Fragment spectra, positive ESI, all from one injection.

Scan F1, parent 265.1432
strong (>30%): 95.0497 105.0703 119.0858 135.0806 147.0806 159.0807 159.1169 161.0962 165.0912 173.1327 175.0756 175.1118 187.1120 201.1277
Ion formula C15H21O4+; adduct and structure open. (p = 1.00). RT 9.6 min.
Assigned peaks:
  201.1277: C14H17O+ (loss of CH2O2 + H2O)
  187.1120: C13H15O+ (loss of C2H6O3)
  175.1118: C12H15O+ (loss of C3H6O3)
  175.0756: C11H11O2+ (loss of C4H10O2)
  173.1327: C13H17+ (loss of C2H4O4)
  165.0912: C10H13O2+
  161.0962: C11H13O+
  159.1169: C12H15+
  159.0807: C11H11O+
  147.0806: C10H11O+
  135.0806: C9H11O+
  119.0858: C9H11+
  105.0703: C8H9+
  95.0497: C6H7O+

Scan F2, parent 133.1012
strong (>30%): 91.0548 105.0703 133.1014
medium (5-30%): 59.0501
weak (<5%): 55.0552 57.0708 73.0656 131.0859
Ion formula C10H13+; adduct and structure open. (p = 1.00). RT 9.6 min.
Assigned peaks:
  133.1014: precursor
  105.0703: C8H9+ (loss of C2H4)
  91.0548: C7H7+ (loss of C3H6)
  55.0552: C4H7+ (loss of C6H6)

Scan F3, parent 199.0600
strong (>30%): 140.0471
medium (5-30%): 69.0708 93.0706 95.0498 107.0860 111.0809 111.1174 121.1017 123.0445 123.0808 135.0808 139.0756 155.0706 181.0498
Ion formula C9H11O5+; adduct and structure open. Likely class: Benzene and substituted derivatives. (p = 1.00). RT 9.7 min.
Assigned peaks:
  181.0498: C9H9O4+ (loss of H2O)
  155.0706: C8H11O3+ (loss of CO2)
  140.0471: C7H8O3+•
  123.0445: C7H7O2+ (loss of C2H4O3)
  111.0809: C7H11O+ (loss of C2O4)
  95.0498: C6H7O+
  93.0706: C7H9+
  69.0708: C5H9+

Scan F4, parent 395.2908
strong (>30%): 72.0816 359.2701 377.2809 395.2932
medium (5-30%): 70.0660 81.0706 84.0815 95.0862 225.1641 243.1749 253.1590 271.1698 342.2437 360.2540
Likely formula C22H38N2O4 ([M+H]+, ion C22H39N2O4+). (p = 0.94). RT 9.7 min.
Assigned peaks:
  395.2932: precursor
  377.2809: C22H37N2O3+ (loss of H2O)
  360.2540: C22H34NO3+ (loss of H2O + NH3)
  359.2701: C22H35N2O2+ (loss of 2 H2O)
  342.2437: C22H32NO2+ (loss of 2 H2O + NH3)
  95.0862: C7H11+
  84.0815: C5H10N+
  81.0706: C6H9+
  72.0816: C4H10N+
  70.0660: C4H8N+

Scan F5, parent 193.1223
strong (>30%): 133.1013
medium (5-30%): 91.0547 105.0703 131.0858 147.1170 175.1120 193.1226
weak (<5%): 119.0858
Ion formula C12H17O2+; adduct and structure open. (p = 1.00). RT 9.9 min.
Assigned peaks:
  193.1226: precursor
  175.1120: C12H15O+ (loss of H2O)
  147.1170: C11H15+ (loss of CH2O2)
  133.1013: C10H13+ (loss of C2H4O2)
  131.0858: C10H11+ (loss of C2H6O2)
  105.0703: C8H9+ (loss of C4H8O2)
  91.0547: C7H7+

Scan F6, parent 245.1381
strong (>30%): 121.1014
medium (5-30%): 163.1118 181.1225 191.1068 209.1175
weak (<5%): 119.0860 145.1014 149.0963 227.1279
Likely formula C12H20O5 ([M+H]+, ion C12H21O5+). (p = 0.99). RT 10.0 min.
Assigned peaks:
  227.1279: C12H19O4+ (loss of H2O)
  209.1175: C12H17O3+ (loss of 2 H2O)
  191.1068: C12H15O2+ (loss of 3 H2O)
  181.1225: C11H17O2+ (loss of CH2O2 + H2O)
  163.1118: C11H15O+ (loss of CH6O4)
  149.0963: C10H13O+ (loss of C2H8O4)
  121.1014: C9H13+
  119.0860: C9H11+

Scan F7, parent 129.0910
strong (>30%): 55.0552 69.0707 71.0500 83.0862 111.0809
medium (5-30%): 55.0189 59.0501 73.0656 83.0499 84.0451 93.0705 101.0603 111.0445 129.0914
Likely formula C7H12O2 ([M+H]+, ion C7H13O2+). (p = 0.91). RT 10.1 min.
Assigned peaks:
  129.0914: precursor
  111.0809: C7H11O+ (loss of H2O)
  101.0603: C5H9O2+ (loss of C2H4)
  93.0705: C7H9+ (loss of 2 H2O)
  83.0862: C6H11+ (loss of CH2O2)
  83.0499: C5H7O+ (loss of C2H6O)
  73.0656: C4H9O+ (loss of C3H4O)
  71.0500: C4H7O+ (loss of C3H6O)
  69.0707: C5H9+ (loss of C2H4O2)
  59.0501: C3H7O+ (loss of C4H6O)
  55.0552: C4H7+ (loss of C3H6O2)
  55.0189: C3H3O+ (loss of C4H10O)

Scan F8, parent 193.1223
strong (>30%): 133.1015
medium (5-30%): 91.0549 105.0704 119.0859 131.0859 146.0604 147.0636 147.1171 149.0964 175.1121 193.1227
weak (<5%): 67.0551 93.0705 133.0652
Ion formula C12H17O2+; adduct and structure open. (p = 1.00). RT 10.1 min.
Assigned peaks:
  193.1227: precursor
  175.1121: C12H15O+ (loss of H2O)
  149.0964: C10H13O+ (loss of C2H4O)
  147.1171: C11H15+ (loss of CH2O2)
  133.1015: C10H13+ (loss of C2H4O2)
  131.0859: C10H11+ (loss of C2H6O2)
  119.0859: C9H11+ (loss of C3H6O2)
  105.0704: C8H9+ (loss of C4H8O2)
  91.0549: C7H7+
  67.0551: C5H7+

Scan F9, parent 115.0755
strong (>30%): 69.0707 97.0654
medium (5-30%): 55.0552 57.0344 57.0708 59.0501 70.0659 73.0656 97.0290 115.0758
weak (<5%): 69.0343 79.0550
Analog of Mevalolactone (CC1(O)CCOC(=O)C1); mass difference -15.9949, -O. Formula C6H10O2, [M+H]+. Probably one oxygen fewer (a deoxy form); the site is not known. The formula is firmer than the structure. RT 10.2 min.
Assigned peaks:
  115.0758: precursor
  97.0654: C6H9O+ (loss of H2O)
  79.0550: C6H7+ (loss of 2 H2O)
  73.0656: C4H9O+ (loss of C2H2O)
  69.0707: C5H9+ (loss of CH2O2)
  69.0343: C4H5O+ (loss of C2H6O)
  59.0501: C3H7O+ (loss of C3H4O)
  57.0708: C4H9+ (loss of C2H2O2)
  55.0552: C4H7+ (loss of C2H4O2)

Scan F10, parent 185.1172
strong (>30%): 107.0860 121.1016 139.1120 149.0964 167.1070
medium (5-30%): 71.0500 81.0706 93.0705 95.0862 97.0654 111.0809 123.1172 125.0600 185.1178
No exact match. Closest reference: Loliolide, CC1(C)CC(O)CC2(C)OC(=O)C=C12 ([M+H]+ 197.1172), shifted by -12.0000 (-C). So [M+H]+ of C10H16O3. The link is tentative. RT 10.2 min.
Assigned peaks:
  185.1178: precursor
  167.1070: C10H15O2+ (loss of H2O)
  149.0964: C10H13O+ (loss of 2 H2O)
  139.1120: C9H15O+ (loss of CH2O2)
  125.0600: C7H9O2+ (loss of C3H8O)
  123.1172: C9H15+ (loss of CH2O3)
  121.1016: C9H13+ (loss of CH2O2 + H2O)
  111.0809: C7H11O+ (loss of C3H6O2)
  107.0860: C8H11+ (loss of C2H6O3)
  97.0654: C6H9O+ (loss of C4H8O2)
  95.0862: C7H11+ (loss of C3H6O3)
  93.0705: C7H9+ (loss of C3H8O3)
  81.0706: C6H9+
  71.0500: C4H7O+

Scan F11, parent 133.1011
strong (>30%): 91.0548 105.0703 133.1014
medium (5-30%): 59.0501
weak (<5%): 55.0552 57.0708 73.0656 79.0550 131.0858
Ion formula C10H13+; adduct and structure open. (p = 1.00). RT 10.2 min.
Assigned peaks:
  133.1014: precursor
  105.0703: C8H9+ (loss of C2H4)
  91.0548: C7H7+ (loss of C3H6)
  57.0708: C4H9+ (loss of C6H4)
  55.0552: C4H7+ (loss of C6H6)

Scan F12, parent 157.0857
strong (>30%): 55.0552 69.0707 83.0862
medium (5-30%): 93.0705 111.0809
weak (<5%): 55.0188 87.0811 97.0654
Ion formula C8H13O3+; adduct and structure open. May be an in-source fragment. (p = 1.00). RT 10.3 min.
Assigned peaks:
  111.0809: C7H11O+ (loss of CH2O2)
  97.0654: C6H9O+ (loss of C2H4O2)
  93.0705: C7H9+ (loss of CH2O2 + H2O)
  83.0862: C6H11+ (loss of C2H2O3)
  69.0707: C5H9+ (loss of C3H4O3)
  55.0552: C4H7+
  55.0188: C3H3O+

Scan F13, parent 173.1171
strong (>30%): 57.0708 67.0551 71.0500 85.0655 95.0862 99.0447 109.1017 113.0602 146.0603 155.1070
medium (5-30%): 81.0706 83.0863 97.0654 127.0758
Likely formula C9H16O3 ([M+H]+, ion C9H17O3+). (p = 0.92). RT 10.3 min.
Assigned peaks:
  155.1070: C9H15O2+ (loss of H2O)
  127.0758: C7H11O2+ (loss of C2H6O)
  113.0602: C6H9O2+ (loss of C3H8O)
  109.1017: C8H13+ (loss of CH2O2 + H2O)
  99.0447: C5H7O2+ (loss of C4H10O)
  97.0654: C6H9O+ (loss of C3H8O2)
  95.0862: C7H11+ (loss of C2H6O3)
  85.0655: C5H9O+ (loss of C4H8O2)
  83.0863: C6H11+ (loss of C3H6O3)
  81.0706: C6H9+ (loss of C3H8O3)
  71.0500: C4H7O+
  67.0551: C5H7+
  57.0708: C4H9+

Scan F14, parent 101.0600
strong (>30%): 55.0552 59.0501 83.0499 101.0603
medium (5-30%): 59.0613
Level 3: related to the [M+H]+ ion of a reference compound, Cc1cc(O)c(C)o1, with -C (-12.0000 Da). Likely C5H8O2, observed as [M+H]+. Treat the relationship as a lead only. RT 10.3 min.
Assigned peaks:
  101.0603: precursor
  83.0499: C5H7O+ (loss of H2O)
  59.0501: C3H7O+ (loss of C2H2O)
  55.0552: C4H7+ (loss of CH2O2)

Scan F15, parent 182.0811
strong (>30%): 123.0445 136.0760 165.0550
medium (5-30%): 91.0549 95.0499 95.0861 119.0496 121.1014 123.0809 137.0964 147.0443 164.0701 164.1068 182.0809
Formula C9H11NO3, ion [M+H]+. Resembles Tyrosine (c1cc(O)ccc1CC(N)C(=O)O) but not peak for peak; possibly an isomer. (Organic acids and derivatives > Carboxylic acids and derivatives). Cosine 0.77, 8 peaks. RT 10.3 min.
Assigned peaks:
  182.0809: precursor
  165.0550: C9H9O3+ (loss of NH3)
  147.0443: C9H7O2+ (loss of H2O + NH3)
  136.0760: C8H10NO+ (loss of CH2O2)
  123.0445: C7H7O2+ (loss of C2H5NO)
  119.0496: C8H7O+ (loss of CH5NO2)
  95.0499: C6H7O+ (loss of C3H5NO2)
  91.0549: C7H7+ (loss of C2H5NO3)

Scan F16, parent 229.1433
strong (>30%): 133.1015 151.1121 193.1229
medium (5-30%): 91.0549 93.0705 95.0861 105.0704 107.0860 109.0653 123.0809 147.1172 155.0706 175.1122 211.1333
Level 3: related to the [M+H]+ ion of 12-hydroxyjasmonic acid, O=C(O)CC1CCC(=O)C1CC=CCCO, with +H2 (+2.0157 Da). So [M+H]+ of C12H20O4. The scaffold is a hypothesis. RT 10.3 min.
Assigned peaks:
  211.1333: C12H19O3+ (loss of H2O)
  193.1229: C12H17O2+ (loss of 2 H2O)
  175.1122: C12H15O+ (loss of 3 H2O)
  155.0706: C8H11O3+ (loss of C4H10O)
  151.1121: C10H15O+ (loss of C2H6O3)
  147.1172: C11H15+ (loss of CH6O4)
  133.1015: C10H13+ (loss of C2H8O4)
  123.0809: C8H11O+
  109.0653: C7H9O+
  107.0860: C8H11+
  105.0704: C8H9+
  95.0861: C7H11+
  93.0705: C7H9+
  91.0549: C7H7+

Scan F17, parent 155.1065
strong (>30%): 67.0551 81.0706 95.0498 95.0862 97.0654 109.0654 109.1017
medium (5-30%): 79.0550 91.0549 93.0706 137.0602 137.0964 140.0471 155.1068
Ion formula C9H15O2+; adduct and structure open. (p = 1.00). RT 10.3 min.
Assigned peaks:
  155.1068: precursor
  137.0964: C9H13O+ (loss of H2O)
  109.1017: C8H13+ (loss of CH2O2)
  109.0654: C7H9O+ (loss of C2H6O)
  97.0654: C6H9O+ (loss of C3H6O)
  95.0862: C7H11+ (loss of C2H4O2)
  95.0498: C6H7O+ (loss of C3H8O)
  93.0706: C7H9+ (loss of C2H6O2)
  91.0549: C7H7+ (loss of C2H8O2)
  81.0706: C6H9+ (loss of C3H6O2)
  79.0550: C6H7+ (loss of C3H8O2)
  67.0551: C5H7+ (loss of C4H8O2)

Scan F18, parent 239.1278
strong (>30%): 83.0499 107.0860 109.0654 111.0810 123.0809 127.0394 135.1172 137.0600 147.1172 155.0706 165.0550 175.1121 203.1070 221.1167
Ion C13H19O4+; neutral C13H18O4, RDBE 5; structure open. RT 10.4 min.
Assigned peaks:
  203.1070: C13H15O2+ (loss of 2 H2O)
  175.1121: C12H15O+ (loss of CH2O2 + H2O)
  165.0550: C9H9O3+ (loss of C4H10O)
  155.0706: C8H11O3+ (loss of C5H8O)
  147.1172: C11H15+ (loss of C2H4O4)
  137.0600: C8H9O2+
  135.1172: C10H15+
  127.0394: C6H7O3+
  123.0809: C8H11O+
  111.0810: C7H11O+
  109.0654: C7H9O+
  107.0860: C8H11+
  83.0499: C5H7O+

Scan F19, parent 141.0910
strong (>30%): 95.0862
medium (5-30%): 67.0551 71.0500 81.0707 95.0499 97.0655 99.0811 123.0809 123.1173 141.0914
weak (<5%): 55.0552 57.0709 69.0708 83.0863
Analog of FA 9:2; mass difference -14.0157, -CH2. Formula C8H12O2, [M+H]+. Reads as one CH2 fewer (demethylated form or lower homolog). The link is tentative. RT 10.4 min.
Assigned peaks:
  141.0914: precursor
  123.0809: C8H11O+ (loss of H2O)
  99.0811: C6H11O+ (loss of C2H2O)
  97.0655: C6H9O+ (loss of C2H4O)
  95.0862: C7H11+ (loss of CH2O2)
  95.0499: C6H7O+ (loss of C2H6O)
  83.0863: C6H11+ (loss of C2H2O2)
  81.0707: C6H9+ (loss of C2H4O2)
  71.0500: C4H7O+ (loss of C4H6O)
  69.0708: C5H9+ (loss of C3H4O2)
  67.0551: C5H7+ (loss of C3H6O2)
  57.0709: C4H9+ (loss of C4H4O2)
  55.0552: C4H7+ (loss of C4H6O2)

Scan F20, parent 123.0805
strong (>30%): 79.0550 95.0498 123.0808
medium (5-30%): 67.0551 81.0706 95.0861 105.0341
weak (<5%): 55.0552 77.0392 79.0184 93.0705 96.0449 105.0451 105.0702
Ion formula C8H11O+; adduct and structure open. (p = 1.00). RT 10.4 min.
Assigned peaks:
  123.0808: precursor
  105.0702: C8H9+ (loss of H2O)
  95.0861: C7H11+ (loss of CO)
  95.0498: C6H7O+ (loss of C2H4)
  93.0705: C7H9+ (loss of CH2O)
  81.0706: C6H9+ (loss of C2H2O)
  79.0550: C6H7+ (loss of C2H4O)
  79.0184: C5H3O+ (loss of C3H8)
  77.0392: C6H5+ (loss of C2H6O)
  67.0551: C5H7+ (loss of C3H4O)
  55.0552: C4H7+ (loss of C4H4O)

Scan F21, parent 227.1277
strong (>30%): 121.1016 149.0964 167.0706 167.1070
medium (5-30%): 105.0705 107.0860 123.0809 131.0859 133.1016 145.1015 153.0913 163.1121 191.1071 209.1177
Ion formula C12H19O4+; adduct and structure open. (p = 1.00). RT 10.4 min.
Assigned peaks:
  209.1177: C12H17O3+ (loss of H2O)
  191.1071: C12H15O2+ (loss of 2 H2O)
  167.1070: C10H15O2+ (loss of C2H4O2)
  167.0706: C9H11O3+ (loss of C3H8O)
  163.1121: C11H15O+ (loss of CH2O2 + H2O)
  153.0913: C9H13O2+ (loss of C3H6O2)
  149.0964: C10H13O+ (loss of C2H6O3)
  145.1015: C11H13+ (loss of CH6O4)
  133.1016: C10H13+ (loss of C2H6O4)
  131.0859: C10H11+ (loss of C2H8O4)
  123.0809: C8H11O+
  121.1016: C9H13+
  107.0860: C8H11+
  105.0705: C8H9+

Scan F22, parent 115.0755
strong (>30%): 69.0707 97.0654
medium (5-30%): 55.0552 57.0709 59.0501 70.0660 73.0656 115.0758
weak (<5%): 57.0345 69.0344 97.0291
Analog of Mevalolactone (CC1(O)CCOC(=O)C1); mass difference -15.9949, -O. Likely C6H10O2, observed as [M+H]+. Probably one oxygen fewer (a deoxy form); the site is not known. Treat the relationship as a lead only. RT 10.4 min.
Assigned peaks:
  115.0758: precursor
  97.0654: C6H9O+ (loss of H2O)
  73.0656: C4H9O+ (loss of C2H2O)
  69.0707: C5H9+ (loss of CH2O2)
  69.0344: C4H5O+ (loss of C2H6O)
  59.0501: C3H7O+ (loss of C3H4O)
  57.0709: C4H9+ (loss of C2H2O2)
  55.0552: C4H7+ (loss of C2H4O2)

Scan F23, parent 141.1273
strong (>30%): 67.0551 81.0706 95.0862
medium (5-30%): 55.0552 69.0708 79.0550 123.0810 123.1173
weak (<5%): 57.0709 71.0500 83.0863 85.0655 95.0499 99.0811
Ion formula C9H17O+; adduct and structure open. Likely class: Organooxygen compounds. (p = 1.00). RT 10.5 min.
Assigned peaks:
  123.1173: C9H15+ (loss of H2O)
  99.0811: C6H11O+ (loss of C3H6)
  95.0862: C7H11+ (loss of C2H6O)
  85.0655: C5H9O+ (loss of C4H8)
  83.0863: C6H11+ (loss of C3H6O)
  81.0706: C6H9+ (loss of C3H8O)
  79.0550: C6H7+ (loss of C3H10O)
  69.0708: C5H9+ (loss of C4H8O)
  67.0551: C5H7+ (loss of C4H10O)
  57.0709: C4H9+ (loss of C5H8O)
  55.0552: C4H7+ (loss of C5H10O)

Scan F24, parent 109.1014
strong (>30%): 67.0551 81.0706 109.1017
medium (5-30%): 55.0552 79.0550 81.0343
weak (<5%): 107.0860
Ion formula C8H13+; adduct and structure open. (p = 1.00). RT 10.5 min.
Assigned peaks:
  109.1017: precursor
  81.0706: C6H9+ (loss of C2H4)
  79.0550: C6H7+ (loss of C2H6)
  67.0551: C5H7+ (loss of C3H6)
  55.0552: C4H7+ (loss of C4H6)

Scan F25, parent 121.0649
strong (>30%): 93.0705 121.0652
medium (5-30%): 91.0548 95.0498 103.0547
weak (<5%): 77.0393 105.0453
Ion formula C8H9O+; adduct and structure open. (p = 1.00). RT 10.5 min.
Assigned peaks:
  121.0652: precursor
  103.0547: C8H7+ (loss of H2O)
  95.0498: C6H7O+ (loss of C2H2)
  93.0705: C7H9+ (loss of CO)
  91.0548: C7H7+ (loss of CH2O)
  77.0393: C6H5+ (loss of C2H4O)

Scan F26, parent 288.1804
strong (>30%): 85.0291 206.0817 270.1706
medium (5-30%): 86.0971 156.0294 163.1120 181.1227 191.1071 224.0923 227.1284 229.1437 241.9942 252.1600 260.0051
[M+H]+ of CAR 7:1;O, C14H25NO5 (rule-based lipid annotation). RT 10.5 min.
Assigned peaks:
  270.1706: C14H24NO4+ (loss of H2O)
  252.1600: C14H22NO3+ (loss of 2 H2O)
  229.1437: C12H21O4+ (loss of C2H5NO)
  227.1284: C12H19O4+ (loss of C2H7NO)
  191.1071: C12H15O2+ (loss of C2H11NO3)
  181.1227: C11H17O2+
  163.1120: C11H15O+
  156.0294: C6H6NO4+
  86.0971: C5H12N+
  85.0291: C4H5O2+

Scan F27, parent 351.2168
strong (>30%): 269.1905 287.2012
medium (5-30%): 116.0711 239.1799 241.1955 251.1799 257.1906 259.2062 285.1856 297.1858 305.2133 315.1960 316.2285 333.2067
Ion formula C20H31O5+; adduct and structure open. Likely class: Prenol lipids. (p = 1.00). RT 10.5 min.
Assigned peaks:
  333.2067: C20H29O4+ (loss of H2O)
  315.1960: C20H27O3+ (loss of 2 H2O)
  305.2133: C19H29O3+ (loss of CH2O2)
  297.1858: C20H25O2+ (loss of 3 H2O)
  287.2012: C19H27O2+ (loss of CH2O2 + H2O)
  285.1856: C19H25O2+ (loss of CH6O3)
  269.1905: C19H25O+ (loss of CH6O4)
  259.2062: C18H27O+ (loss of C2H4O4)
  257.1906: C18H25O+ (loss of C2H6O4)
  251.1799: C19H23+
  241.1955: C18H25+
  239.1799: C18H23+

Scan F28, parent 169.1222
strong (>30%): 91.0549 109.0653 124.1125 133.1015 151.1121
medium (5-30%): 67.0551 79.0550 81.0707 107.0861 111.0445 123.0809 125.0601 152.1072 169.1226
Likely formula C10H16O2 ([M+H]+, ion C10H17O2+). (p = 0.94). RT 10.5 min.
Assigned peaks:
  169.1226: precursor
  151.1121: C10H15O+ (loss of H2O)
  133.1015: C10H13+ (loss of 2 H2O)
  125.0601: C7H9O2+ (loss of C3H8)
  123.0809: C8H11O+ (loss of C2H6O)
  111.0445: C6H7O2+ (loss of C4H10)
  109.0653: C7H9O+ (loss of C3H8O)
  107.0861: C8H11+ (loss of C2H6O2)
  91.0549: C7H7+ (loss of C3H10O2)
  81.0707: C6H9+ (loss of C4H8O2)
  79.0550: C6H7+ (loss of C4H10O2)
  67.0551: C5H7+

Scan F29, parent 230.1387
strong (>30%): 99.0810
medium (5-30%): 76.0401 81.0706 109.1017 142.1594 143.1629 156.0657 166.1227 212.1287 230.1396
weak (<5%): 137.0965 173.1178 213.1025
Ion formula C11H20NO4+; adduct and structure open. Likely class: Carboxylic acids and derivatives. (p = 1.00). RT 10.6 min.
Assigned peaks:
  230.1396: precursor
  212.1287: C11H18NO3+ (loss of H2O)
  166.1227: C10H16NO+ (loss of CH2O2 + H2O)
  156.0657: C7H10NO3+ (loss of C4H10O)
  142.1594: C9H20N+ (loss of C2O4)
  109.1017: C8H13+
  99.0810: C6H11O+
  81.0706: C6H9+
  76.0401: C2H6NO2+

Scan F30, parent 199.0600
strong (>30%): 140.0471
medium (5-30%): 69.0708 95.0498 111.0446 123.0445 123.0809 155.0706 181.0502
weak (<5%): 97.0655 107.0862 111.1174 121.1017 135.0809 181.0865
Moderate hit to Syringic acid, COc1cc(C(=O)O)cc(OC)c1O; C9H10O5 as [M+H]+. The formula is firmer than the structure. Class: Benzenoids / Benzene and substituted derivatives. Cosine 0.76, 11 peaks. RT 10.6 min.
Assigned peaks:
  181.0502: C9H9O4+ (loss of H2O)
  155.0706: C8H11O3+ (loss of CO2)
  140.0471: C7H8O3+•
  123.0445: C7H7O2+ (loss of C2H4O3)
  95.0498: C6H7O+

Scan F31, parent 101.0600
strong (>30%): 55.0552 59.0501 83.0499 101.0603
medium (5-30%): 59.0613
Ion formula C5H9O2+; adduct and structure open. Likely class: Lactones. May be an in-source fragment. (p = 1.00). RT 10.6 min.
Assigned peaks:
  101.0603: precursor
  83.0499: C5H7O+ (loss of H2O)
  59.0501: C3H7O+ (loss of C2H2O)
  55.0552: C4H7+ (loss of CH2O2)

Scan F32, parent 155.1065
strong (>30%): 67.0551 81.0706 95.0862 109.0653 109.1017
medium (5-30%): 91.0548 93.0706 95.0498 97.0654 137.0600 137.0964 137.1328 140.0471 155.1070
Likely formula C9H14O2 ([M+H]+, ion C9H15O2+). (p = 0.82). RT 10.6 min.
Assigned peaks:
  155.1070: precursor
  137.0964: C9H13O+ (loss of H2O)
  109.1017: C8H13+ (loss of CH2O2)
  109.0653: C7H9O+ (loss of C2H6O)
  97.0654: C6H9O+ (loss of C3H6O)
  95.0862: C7H11+ (loss of C2H4O2)
  95.0498: C6H7O+ (loss of C3H8O)
  93.0706: C7H9+ (loss of C2H6O2)
  91.0548: C7H7+ (loss of C2H8O2)
  81.0706: C6H9+ (loss of C3H6O2)
  67.0551: C5H7+ (loss of C4H8O2)
Possible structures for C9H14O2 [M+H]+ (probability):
  21% 5-pent-1-enyloxolan-2-one, CCCC=CC1CCC(=O)O1
  79% something else

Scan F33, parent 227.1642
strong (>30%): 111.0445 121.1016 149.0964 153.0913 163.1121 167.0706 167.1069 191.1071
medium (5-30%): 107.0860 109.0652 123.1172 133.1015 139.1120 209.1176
Likely formula C13H22O3 ([M+H]+, ion C13H23O3+). (p = 0.95). RT 10.6 min.
Assigned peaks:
  167.1069: C10H15O2+ (loss of C3H8O)
  163.1121: C11H15O+ (loss of C2H8O2)
  153.0913: C9H13O2+ (loss of C4H10O)
  149.0964: C10H13O+ (loss of C3H10O2)
  139.1120: C9H15O+ (loss of C4H8O2)
  133.1015: C10H13+ (loss of C3H10O3)
  123.1172: C9H15+
  121.1016: C9H13+
  111.0445: C6H7O2+
  109.0652: C7H9O+
  107.0860: C8H11+

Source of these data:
Species: Mus musculus
Instrument: Q-Exactive
Study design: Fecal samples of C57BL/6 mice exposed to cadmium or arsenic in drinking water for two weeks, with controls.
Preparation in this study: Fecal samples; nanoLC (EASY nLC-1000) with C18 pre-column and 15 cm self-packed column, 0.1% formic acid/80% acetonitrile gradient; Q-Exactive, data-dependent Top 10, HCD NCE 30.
Run details: time: 2 weeks exposure; material: feces; strain: C57BL/6; medium: drinking water; method: nanoLC Q-Exactive positive DDA
Project: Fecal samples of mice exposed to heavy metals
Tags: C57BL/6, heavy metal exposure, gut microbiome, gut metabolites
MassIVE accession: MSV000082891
